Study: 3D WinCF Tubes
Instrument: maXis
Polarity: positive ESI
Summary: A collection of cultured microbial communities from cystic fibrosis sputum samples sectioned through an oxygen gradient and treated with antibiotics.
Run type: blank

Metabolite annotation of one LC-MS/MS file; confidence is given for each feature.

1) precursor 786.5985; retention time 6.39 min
124.9975 / 107
153.1290 / 113
175.1328 / 109 "C9H19O3+"
179.0132 / 90
184.0720 / 1000
185.1015 / 119
186.0710 / 119
191.1239 / 88
207.9942 / 111
364.3600 / 92
395.9601 / 90
451.9327 / 126
467.9830 / 107
568.8704 / 115
582.9911 / 109
600.9385 / 98
602.5447 / 96
603.5367 / 138 "C39H71O4+"
605.5519 / 123 "C39H73O4+"
606.5551 / 92
616.6528 / 109
786.6049 / 107 "precursor"
Level 3: PC 36:2 | C44H84NO8P | [M+H]+.

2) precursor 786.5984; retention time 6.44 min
98.9873 / 104
105.9630 / 127
110.0701 / 135
117.0901 / 133 "C6H13O2+"
134.8405 / 164
175.1274 / 176
184.0742 / 1000
185.0716 / 129
186.0782 / 147
211.1421 / 137
233.1821 / 110
237.1082 / 125
303.8697 / 98
343.1447 / 102
420.9818 / 123
478.8340 / 119
514.9093 / 117
523.1196 / 106
599.1655 / 106
606.5490 / 115
784.5877 / 114
786.5927 / 106
Level 3: PC 36:2 | C44H84NO8P | [M+H]+.

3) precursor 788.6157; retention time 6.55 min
86.0984 / 86
120.0012 / 87
183.9889 / 99
184.0736 / 1000
184.1183 / 95
185.0713 / 98
186.0954 / 92
193.1906 / 74
346.9185 / 78
353.2898 / 67
430.8028 / 82
529.2803 / 68
540.7657 / 87
597.6731 / 72
599.2097 / 76
603.5356 / 84 "C39H71O4+"
605.5484 / 405 "C39H73O4+"
606.5592 / 107
606.6009 / 72
607.5691 / 103 "C39H75O4+"
689.0676 / 80
786.6070 / 96
Level 3: PC 36:1 | C44H86NO8P | [M+H]+.

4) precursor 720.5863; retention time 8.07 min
85.1034 / 114
97.1003 / 160 "C7H13+"
184.0730 / 1000
185.0771 / 258
203.0329 / 134
205.0261 / 118
265.2548 / 116
280.8870 / 112
282.2767 / 216 "C18H36NO+"
285.8997 / 142
308.2970 / 108
321.2751 / 184 "C21H37O2+"
419.2545 / 116
519.9241 / 114
533.2159 / 108
545.2077 / 106
577.5231 / 571
577.6373 / 126
578.5228 / 407 "C33H73NO4P+"
581.4705 / 118
606.5544 / 116 "C35H77NO4P+"
717.5968 / 130
[M+H]+ of PC O-32:0, C40H82NO7P (rule-based lipid annotation).

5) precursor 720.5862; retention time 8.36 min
86.0965 / 75 "C5H12N+"
89.0562 / 59
109.0983 / 79
111.1174 / 66 "C8H15+"
120.9874 / 67
124.9974 / 59
127.1065 / 58
167.1394 / 67
184.0729 / 1000
185.0730 / 73
247.2449 / 60
308.2957 / 65 "C20H38NO+"
313.2779 / 70
339.2929 / 76
340.2969 / 72 "C24H38N+"
341.3061 / 76
342.3094 / 71
549.4794 / 72
577.5188 / 402 "C37H69O4+"
578.5203 / 91
605.5601 / 179 "C36H78O4P+"
717.6072 / 60
Lipid: PC O-32:0 (C40H82NO7P, [M+H]+).

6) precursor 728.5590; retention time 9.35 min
117.1010 / 43
123.0935 / 40
124.9975 / 56
135.1201 / 49
147.1906 / 41
151.1455 / 56
175.1302 / 43
183.9728 / 42
184.0735 / 1000
184.1143 / 40
290.2963 / 41
307.2824 / 59
337.2715 / 132 "C21H37O3+"
338.2765 / 61
339.2874 / 187 "C21H39O3+"
340.3046 / 46
390.2758 / 41
585.5108 / 52
587.5608 / 44
589.5535 / 137 "C39H73O3+"
590.5201 / 44 "C34H73NO4P+"
728.5604 / 47 "precursor"
Best ion formula, uncertain: C41H79NO7P+. Likely class: Glycerophospholipids.
